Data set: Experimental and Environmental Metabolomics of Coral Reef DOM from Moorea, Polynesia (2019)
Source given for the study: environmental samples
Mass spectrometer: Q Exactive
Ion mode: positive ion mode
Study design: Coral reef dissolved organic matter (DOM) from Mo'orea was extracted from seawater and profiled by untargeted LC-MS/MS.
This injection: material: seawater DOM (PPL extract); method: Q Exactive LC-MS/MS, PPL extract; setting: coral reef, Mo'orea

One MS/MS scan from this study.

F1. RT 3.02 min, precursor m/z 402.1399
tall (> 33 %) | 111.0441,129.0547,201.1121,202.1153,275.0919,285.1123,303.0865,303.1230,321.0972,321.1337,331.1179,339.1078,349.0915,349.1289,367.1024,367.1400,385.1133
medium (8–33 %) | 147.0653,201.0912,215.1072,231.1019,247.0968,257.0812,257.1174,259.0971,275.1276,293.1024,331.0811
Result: Likely formula C17H20O10 ([M+NH4]+, ion C17H24NO10+). Confidence 0.90.
Fragment ions: 385.1133 C17H21O10+; 367.1024 C17H19O9+; 349.0915 C17H17O8+; 339.1078 C16H19O8+; 331.0811 C17H15O7+; 321.0972 C16H17O7+; 303.0865 C16H15O6+; 293.1024 C15H17O6+; 275.1276 C16H19O4+; 275.0919 C15H15O5+; 259.0971 C15H15O4+; 257.1174 C16H17O3+; 257.0812 C15H13O4+; 247.0968 C14H15O4+; 231.1019 C14H15O3+; 215.1072 C14H15O2+; 201.1121 C10H17O4+; 201.0912 C13H13O2+; 147.0653 C6H11O4+; 129.0547 C6H9O3+; 111.0441 C6H7O2+
